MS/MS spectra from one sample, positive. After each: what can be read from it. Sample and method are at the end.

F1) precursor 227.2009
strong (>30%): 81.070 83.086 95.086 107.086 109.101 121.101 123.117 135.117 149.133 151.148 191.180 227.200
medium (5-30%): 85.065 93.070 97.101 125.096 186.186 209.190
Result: Composition C14H27O2+; not identified further. tR 591 s.
Peak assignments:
  227.200 precursor
  209.190 C14H25O+
  191.180 C14H23+
  151.148 C11H19+
  149.133 C11H17+
  125.096 C8H13O+
  123.117 C9H15+
  121.101 C9H13+
  109.101 C8H13+
  107.086 C8H11+
  97.101 C7H13+
  95.086 C7H11+
  93.070 C7H9+
  85.065 C5H9O+
  83.086 C6H11+
  81.070 C6H9+

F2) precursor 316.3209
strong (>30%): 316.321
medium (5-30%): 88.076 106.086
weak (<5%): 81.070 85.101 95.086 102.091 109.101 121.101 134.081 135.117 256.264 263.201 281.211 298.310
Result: Composition C19H42NO2+; not identified further. tR 579 s.
Peak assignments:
  316.321 precursor
  256.264 C16H34NO+
  85.101 C6H13+

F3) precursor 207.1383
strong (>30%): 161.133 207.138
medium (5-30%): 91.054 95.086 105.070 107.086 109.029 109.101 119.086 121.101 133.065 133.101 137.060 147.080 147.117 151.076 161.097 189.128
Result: Composition C13H19O2+; not identified further. tR 586 s.
Peak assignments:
  207.138 precursor
  189.128 C13H17O+
  161.133 C12H17+
  161.097 C11H13O+
  151.076 C9H11O2+
  147.117 C11H15+
  147.080 C10H11O+
  137.060 C8H9O2+
  133.101 C10H13+
  133.065 C9H9O+
  121.101 C9H13+
  119.086 C9H11+
  109.101 C8H13+
  109.029 C6H5O2+
  107.086 C8H11+
  105.070 C8H9+
  95.086 C7H11+
  91.054 C7H7+

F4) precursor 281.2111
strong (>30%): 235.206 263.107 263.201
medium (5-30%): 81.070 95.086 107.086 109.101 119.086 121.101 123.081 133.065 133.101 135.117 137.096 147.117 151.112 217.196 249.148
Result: Composition C17H29O3+; not identified further. tR 592 s.
Peak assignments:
  263.201 C17H27O2+
  235.206 C16H27O+
  217.196 C16H25+
  151.112 C10H15O+
  147.117 C11H15+
  137.096 C9H13O+
  135.117 C10H15+
  133.101 C10H13+
  133.065 C9H9O+
  123.081 C8H11O+
  121.101 C9H13+
  119.086 C9H11+
  109.101 C8H13+
  107.086 C8H11+
  95.086 C7H11+
  81.070 C6H9+

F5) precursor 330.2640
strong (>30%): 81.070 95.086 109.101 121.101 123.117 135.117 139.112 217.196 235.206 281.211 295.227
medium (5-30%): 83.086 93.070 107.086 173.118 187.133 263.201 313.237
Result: Composition C18H36NO4+; not identified further. tR 604 s.
Peak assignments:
  313.237 C18H33O4+
  295.227 C18H31O3+
  281.211 C17H29O3+
  263.201 C17H27O2+
  235.206 C16H27O+
  217.196 C16H25+
  187.133 C10H19O3+
  173.118 C9H17O3+
  139.112 C9H15O+
  135.117 C10H15+
  123.117 C9H15+
  121.101 C9H13+
  109.101 C8H13+
  107.086 C8H11+
  95.086 C7H11+
  93.070 C7H9+
  83.086 C6H11+
  81.070 C6H9+

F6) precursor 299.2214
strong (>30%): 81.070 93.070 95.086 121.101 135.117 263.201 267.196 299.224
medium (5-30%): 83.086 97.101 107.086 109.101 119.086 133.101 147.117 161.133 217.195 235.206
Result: Composition C17H31O4+; not identified further. tR 602 s.
Peak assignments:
  299.224 precursor
  267.196 C16H27O3+
  263.201 C17H27O2+
  235.206 C16H27O+
  217.195 C16H25+
  161.133 C12H17+
  147.117 C11H15+
  135.117 C10H15+
  133.101 C10H13+
  121.101 C9H13+
  119.086 C9H11+
  109.101 C8H13+
  107.086 C8H11+
  97.101 C7H13+
  95.086 C7H11+
  93.070 C7H9+
  83.086 C6H11+
  81.070 C6H9+

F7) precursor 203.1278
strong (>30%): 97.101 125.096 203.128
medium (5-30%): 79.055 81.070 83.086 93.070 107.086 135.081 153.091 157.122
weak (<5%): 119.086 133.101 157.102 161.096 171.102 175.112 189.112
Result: Composition C10H19O4+; not identified further. Possibly formed in the source. tR 589 s.
Peak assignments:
  203.128 precursor
  189.112 C9H17O4+
  157.122 C9H17O2+
  153.091 C9H13O2+
  135.081 C9H11O+
  125.096 C8H13O+
  107.086 C8H11+
  97.101 C7H13+
  93.070 C7H9+
  83.086 C6H11+
  81.070 C6H9+
  79.055 C6H7+

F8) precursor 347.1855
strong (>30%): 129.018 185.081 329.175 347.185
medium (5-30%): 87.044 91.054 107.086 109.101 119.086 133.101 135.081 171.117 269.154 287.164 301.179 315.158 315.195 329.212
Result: Composition C20H27O5+; not identified further. tR 574 s.
Peak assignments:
  347.185 precursor
  329.175 C20H25O4+
  287.164 C18H23O3+
  269.154 C18H21O2+
  185.081 C9H13O4+
  171.117 C13H15+
  135.081 C9H11O+
  133.101 C10H13+
  129.018 C5H5O4+
  119.086 C9H11+
  109.101 C8H13+
  107.086 C8H11+
  91.054 C7H7+
  87.044 C4H7O2+

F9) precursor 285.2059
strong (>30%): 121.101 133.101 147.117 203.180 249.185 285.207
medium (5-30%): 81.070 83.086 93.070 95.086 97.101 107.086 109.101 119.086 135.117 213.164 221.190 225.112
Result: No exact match. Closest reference: 8-hydroxy-8-(3-octyloxiran-2-yl)octanoic acid, CCCCCCCCC1OC1C(O)CCCCCCC(=O)O ([M+H]+ 315.2530), shifted by -30.0470 (-C2H6). Formula C16H28O4, [M+H]+. The formula is firmer than the structure. tR 585 s.
Peak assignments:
  285.207 precursor
  249.185 C16H25O2+
  221.190 C15H25O+
  213.164 C16H21+
  203.180 C15H23+
  147.117 C11H15+
  135.117 C10H15+
  121.101 C9H13+
  119.086 C9H11+
  109.101 C8H13+
  107.086 C8H11+
  97.101 C7H13+
  95.086 C7H11+
  93.070 C7H9+
  83.086 C6H11+
  81.070 C6H9+

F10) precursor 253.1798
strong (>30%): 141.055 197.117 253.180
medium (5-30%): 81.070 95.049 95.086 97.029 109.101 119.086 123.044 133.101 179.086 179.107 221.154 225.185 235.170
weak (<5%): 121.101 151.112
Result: Composition C15H25O3+; not identified further. tR 594 s.
Peak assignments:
  253.180 precursor
  235.170 C15H23O2+
  225.185 C14H25O2+
  221.154 C14H21O2+
  197.117 C11H17O3+
  179.107 C11H15O2+
  151.112 C10H15O+
  141.055 C7H9O3+
  133.101 C10H13+
  123.044 C7H7O2+
  121.101 C9H13+
  119.086 C9H11+
  109.101 C8H13+
  97.029 C5H5O2+
  95.086 C7H11+
  95.049 C6H7O+
  81.070 C6H9+

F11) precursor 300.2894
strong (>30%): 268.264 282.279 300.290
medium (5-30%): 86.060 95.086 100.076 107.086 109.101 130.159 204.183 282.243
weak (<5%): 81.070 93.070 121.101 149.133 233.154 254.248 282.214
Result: Likely formula C18H37NO2 ([M+H]+, ion C18H38NO2+). tR 586 s.
Peak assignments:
  300.290 precursor
  282.279 C18H36NO+
  268.264 C17H34NO+
  254.248 C16H32NO+
  130.159 C8H20N+
  121.101 C9H13+
  109.101 C8H13+
  107.086 C8H11+
  100.076 C5H10NO+
  95.086 C7H11+
  86.060 C4H8NO+
  81.070 C6H9+

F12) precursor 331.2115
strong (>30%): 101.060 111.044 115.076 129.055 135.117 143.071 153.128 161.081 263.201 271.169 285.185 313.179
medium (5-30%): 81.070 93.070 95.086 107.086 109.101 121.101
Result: Likely formula C17H30O6 ([M+H]+, ion C17H31O6+). Class: Fatty Acyls. tR 584 s.
Peak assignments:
  161.081 C7H13O4+
  153.128 C10H17O+
  143.071 C7H11O3+
  135.117 C10H15+
  129.055 C6H9O3+
  121.101 C9H13+
  115.076 C6H11O2+
  111.044 C6H7O2+
  109.101 C8H13+
  107.086 C8H11+
  101.060 C5H9O2+
  95.086 C7H11+
  93.070 C7H9+
  81.070 C6H9+

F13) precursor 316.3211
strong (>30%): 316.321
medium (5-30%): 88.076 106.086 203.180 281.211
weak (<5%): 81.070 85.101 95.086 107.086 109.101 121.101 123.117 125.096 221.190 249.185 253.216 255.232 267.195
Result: Composition C19H42NO2+; not identified further. tR 585 s.
Peak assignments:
  316.321 precursor
  125.096 C8H13O+
  123.117 C9H15+
  121.101 C9H13+
  109.101 C8H13+
  107.086 C8H11+
  95.086 C7H11+
  85.101 C6H13+
  81.070 C6H9+

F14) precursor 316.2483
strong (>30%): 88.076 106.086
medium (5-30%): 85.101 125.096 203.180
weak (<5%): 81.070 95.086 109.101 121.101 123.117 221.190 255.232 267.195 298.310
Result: Composition C17H34NO4+; not identified further. tR 586 s.
Peak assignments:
  203.180 C15H23+
  125.096 C8H13O+
  121.101 C9H13+
  109.101 C8H13+
  85.101 C6H13+

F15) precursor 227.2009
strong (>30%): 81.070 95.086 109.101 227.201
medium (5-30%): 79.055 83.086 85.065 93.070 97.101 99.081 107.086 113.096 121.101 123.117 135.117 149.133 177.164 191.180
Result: Composition C14H27O2+; not identified further. tR 604 s.
Peak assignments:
  227.201 precursor
  191.180 C14H23+
  177.164 C13H21+
  149.133 C11H17+
  123.117 C9H15+
  121.101 C9H13+
  113.096 C7H13O+
  109.101 C8H13+
  107.086 C8H11+
  99.081 C6H11O+
  97.101 C7H13+
  95.086 C7H11+
  93.070 C7H9+
  85.065 C5H9O+
  83.086 C6H11+
  81.070 C6H9+
  79.055 C6H7+

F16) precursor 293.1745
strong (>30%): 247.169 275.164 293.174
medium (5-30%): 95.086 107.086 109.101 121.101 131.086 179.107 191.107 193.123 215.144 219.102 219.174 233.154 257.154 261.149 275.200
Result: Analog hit: a known compound | CC(C(=O)O)=C1CCC2(C)CCC(=O)C(C)C2C1=O | [M+H]+ | delta +28.0313 | +C2H4. So [M+H]+ of C17H24O4. The link is tentative. tR 590 s.
Peak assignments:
  293.174 precursor
  275.164 C17H23O3+
  257.154 C17H21O2+
  247.169 C16H23O2+
  233.154 C15H21O2+
  219.174 C15H23O+
  191.107 C12H15O2+
  179.107 C11H15O2+
  131.086 C10H11+
  121.101 C9H13+
  109.101 C8H13+
  107.086 C8H11+
  95.086 C7H11+

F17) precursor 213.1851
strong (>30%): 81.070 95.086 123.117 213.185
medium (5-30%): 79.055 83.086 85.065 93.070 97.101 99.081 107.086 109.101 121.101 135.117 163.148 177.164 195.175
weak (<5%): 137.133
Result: Likely formula C13H24O2 ([M+H]+, ion C13H25O2+). tR 583 s.
Peak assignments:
  213.185 precursor
  195.175 C13H23O+
  177.164 C13H21+
  163.148 C12H19+
  137.133 C10H17+
  135.117 C10H15+
  123.117 C9H15+
  109.101 C8H13+
  107.086 C8H11+
  99.081 C6H11O+
  97.101 C7H13+
  95.086 C7H11+
  93.070 C7H9+
  85.065 C5H9O+
  83.086 C6H11+
  81.070 C6H9+
  79.055 C6H7+

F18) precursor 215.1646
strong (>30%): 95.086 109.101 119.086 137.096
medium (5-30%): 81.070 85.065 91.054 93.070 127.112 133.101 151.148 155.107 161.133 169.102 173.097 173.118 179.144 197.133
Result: Likely formula C12H22O3 ([M+H]+, ion C12H23O3+). tR 600 s.
Candidates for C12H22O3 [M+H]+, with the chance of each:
  propyl 9-oxononanoate, CCCOC(=O)CCCCCCCC=O: 8%
  propyl 8-oxononanoate, CCCOC(=O)CCCCCCC(C)=O: 5%
  something else: 87%
Peak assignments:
  179.144 C12H19O+
  173.118 C9H17O3+
  161.133 C12H17+
  155.107 C9H15O2+
  151.148 C11H19+
  137.096 C9H13O+
  133.101 C10H13+
  127.112 C8H15O+
  119.086 C9H11+
  109.101 C8H13+
  95.086 C7H11+
  93.070 C7H9+
  91.054 C7H7+
  85.065 C5H9O+
  81.070 C6H9+

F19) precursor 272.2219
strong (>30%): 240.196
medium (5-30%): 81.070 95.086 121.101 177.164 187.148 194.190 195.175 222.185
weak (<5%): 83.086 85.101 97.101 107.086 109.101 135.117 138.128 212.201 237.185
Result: Composition C15H30NO3+; not identified further. tR 579 s.
Peak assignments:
  240.196 C14H26NO2+
  237.185 C15H25O2+
  222.185 C14H24NO+
  212.201 C13H26NO+
  195.175 C13H23O+
  194.190 C13H24N+
  187.148 C14H19+
  177.164 C13H21+
  135.117 C10H15+
  121.101 C9H13+
  109.101 C8H13+
  107.086 C8H11+
  97.101 C7H13+
  95.086 C7H11+
  81.070 C6H9+

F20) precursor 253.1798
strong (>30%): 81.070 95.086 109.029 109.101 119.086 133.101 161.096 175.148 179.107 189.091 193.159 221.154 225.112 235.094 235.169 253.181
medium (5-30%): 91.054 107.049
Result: Composition C15H25O3+; not identified further. tR 582 s.
Peak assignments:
  253.181 precursor
  235.169 C15H23O2+
  221.154 C14H21O2+
  193.159 C13H21O+
  179.107 C11H15O2+
  175.148 C13H19+
  133.101 C10H13+
  119.086 C9H11+
  109.101 C8H13+
  109.029 C6H5O2+
  107.049 C7H7O+
  95.086 C7H11+
  91.054 C7H7+
  81.070 C6H9+

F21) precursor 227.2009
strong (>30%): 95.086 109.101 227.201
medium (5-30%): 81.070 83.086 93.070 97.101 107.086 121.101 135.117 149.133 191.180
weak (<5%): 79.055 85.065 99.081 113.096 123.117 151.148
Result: Likely formula C14H26O2 ([M+H]+, ion C14H27O2+). tR 598 s.
Candidates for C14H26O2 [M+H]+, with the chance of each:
  14-hydroxytetradec-9-en-2-one, CC(=O)CCCCCCC=CCCCCO: 26%
  something else: 74%
Peak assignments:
  227.201 precursor
  191.180 C14H23+
  151.148 C11H19+
  149.133 C11H17+
  123.117 C9H15+
  121.101 C9H13+
  113.096 C7H13O+
  109.101 C8H13+
  107.086 C8H11+
  99.081 C6H11O+
  97.101 C7H13+
  95.086 C7H11+
  93.070 C7H9+
  85.065 C5H9O+
  83.086 C6H11+
  81.070 C6H9+
  79.055 C6H7+

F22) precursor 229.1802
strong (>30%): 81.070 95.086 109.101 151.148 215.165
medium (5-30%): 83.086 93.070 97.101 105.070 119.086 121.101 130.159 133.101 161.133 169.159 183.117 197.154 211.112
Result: Likely formula C13H24O3 ([M+H]+, ion C13H25O3+). Class: Fatty Acyls. tR 595 s.
Peak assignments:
  215.165 C12H23O3+
  197.154 C12H21O2+
  169.159 C11H21O+
  161.133 C12H17+
  151.148 C11H19+
  133.101 C10H13+
  121.101 C9H13+
  119.086 C9H11+
  109.101 C8H13+
  105.070 C8H9+
  97.101 C7H13+
  95.086 C7H11+
  93.070 C7H9+
  83.086 C6H11+
  81.070 C6H9+

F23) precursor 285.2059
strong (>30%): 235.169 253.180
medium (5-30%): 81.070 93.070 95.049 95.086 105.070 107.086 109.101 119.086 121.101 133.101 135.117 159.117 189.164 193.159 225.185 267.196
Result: Likely formula C16H28O4 ([M+H]+, ion C16H29O4+). tR 591 s.
Peak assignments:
  267.196 C16H27O3+
  253.180 C15H25O3+
  235.169 C15H23O2+
  225.185 C14H25O2+
  193.159 C13H21O+
  189.164 C14H21+
  135.117 C10H15+
  133.101 C10H13+
  121.101 C9H13+
  119.086 C9H11+
  109.101 C8H13+
  107.086 C8H11+
  105.070 C8H9+
  95.086 C7H11+
  95.049 C6H7O+
  93.070 C7H9+
  81.070 C6H9+

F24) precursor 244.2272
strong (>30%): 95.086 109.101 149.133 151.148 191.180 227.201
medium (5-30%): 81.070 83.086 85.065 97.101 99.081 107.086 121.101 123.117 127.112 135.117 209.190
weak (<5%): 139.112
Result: Composition C14H30NO2+; not identified further. tR 583 s.
Peak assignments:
  227.201 C14H27O2+
  209.190 C14H25O+
  191.180 C14H23+
  151.148 C11H19+
  149.133 C11H17+
  127.112 C8H15O+
  123.117 C9H15+
  121.101 C9H13+
  109.101 C8H13+
  107.086 C8H11+
  99.081 C6H11O+
  97.101 C7H13+
  95.086 C7H11+
  85.065 C5H9O+
  83.086 C6H11+
  81.070 C6H9+

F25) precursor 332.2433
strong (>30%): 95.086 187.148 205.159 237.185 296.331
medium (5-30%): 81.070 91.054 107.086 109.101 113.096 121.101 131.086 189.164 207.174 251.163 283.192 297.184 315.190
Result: Likely formula C17H30O5 ([M+NH4]+, ion C17H34NO5+). tR 603 s.
Peak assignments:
  237.185 C15H25O2+
  207.174 C14H23O+
  205.159 C14H21O+
  189.164 C14H21+
  187.148 C14H19+
  131.086 C10H11+
  121.101 C9H13+
  113.096 C7H13O+
  109.101 C8H13+
  107.086 C8H11+
  95.086 C7H11+
  91.054 C7H7+
  81.070 C6H9+

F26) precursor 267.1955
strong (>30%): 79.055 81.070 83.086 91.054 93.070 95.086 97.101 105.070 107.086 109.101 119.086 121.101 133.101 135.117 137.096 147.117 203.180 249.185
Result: Composition C16H27O3+; not identified further. tR 585 s.
Peak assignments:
  249.185 C16H25O2+
  203.180 C15H23+
  147.117 C11H15+
  137.096 C9H13O+
  135.117 C10H15+
  133.101 C10H13+
  121.101 C9H13+
  119.086 C9H11+
  109.101 C8H13+
  107.086 C8H11+
  105.070 C8H9+
  97.101 C7H13+
  95.086 C7H11+
  93.070 C7H9+
  91.054 C7H7+
  83.086 C6H11+
  81.070 C6H9+
  79.055 C6H7+

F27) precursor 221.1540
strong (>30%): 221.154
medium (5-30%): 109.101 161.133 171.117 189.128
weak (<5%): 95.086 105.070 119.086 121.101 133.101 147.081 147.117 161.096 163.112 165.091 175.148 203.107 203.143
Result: Composition C14H21O2+; not identified further. tR 596 s.
Peak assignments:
  221.154 precursor
  203.143 C14H19O+
  189.128 C13H17O+
  175.148 C13H19+
  171.117 C13H15+
  165.091 C10H13O2+
  163.112 C11H15O+
  161.133 C12H17+
  161.096 C11H13O+
  147.117 C11H15+
  147.081 C10H11O+
  133.101 C10H13+
  121.101 C9H13+
  119.086 C9H11+
  109.101 C8H13+
  105.070 C8H9+
  95.086 C7H11+

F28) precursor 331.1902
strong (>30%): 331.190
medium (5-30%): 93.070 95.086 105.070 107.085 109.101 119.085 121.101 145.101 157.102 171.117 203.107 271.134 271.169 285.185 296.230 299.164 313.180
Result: Composition C20H27O4+; not identified further. tR 574 s.
Peak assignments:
  331.190 precursor
  313.180 C20H25O3+
  299.164 C19H23O3+
  285.185 C19H25O2+
  271.169 C18H23O2+
  271.134 C17H19O3+
  203.107 C13H15O2+
  171.117 C13H15+
  157.102 C12H13+
  145.101 C11H13+
  121.101 C9H13+
  119.085 C9H11+
  109.101 C8H13+
  107.085 C8H11+
  105.070 C8H9+
  95.086 C7H11+
  93.070 C7H9+

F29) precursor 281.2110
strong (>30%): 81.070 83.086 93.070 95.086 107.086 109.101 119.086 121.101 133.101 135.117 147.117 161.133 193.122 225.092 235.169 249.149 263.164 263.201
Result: Composition C17H29O3+; not identified further. tR 603 s.
Peak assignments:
  263.201 C17H27O2+
  235.169 C15H23O2+
  193.122 C12H17O2+
  161.133 C12H17+
  147.117 C11H15+
  135.117 C10H15+
  133.101 C10H13+
  121.101 C9H13+
  119.086 C9H11+
  109.101 C8H13+
  107.086 C8H11+
  95.086 C7H11+
  93.070 C7H9+
  83.086 C6H11+
  81.070 C6H9+

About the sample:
Source given for the study: environmental samples
Acquired on: Q-Exactive
Preparation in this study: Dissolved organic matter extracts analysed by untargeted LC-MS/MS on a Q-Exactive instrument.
Method: Q-Exactive LC-MS/MS
Material: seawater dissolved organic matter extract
Dataset: DOM Scripps Pier - 02162016
Keywords: dissolved organic matter, metabolomics, non-targted LC-MS/MS
Repository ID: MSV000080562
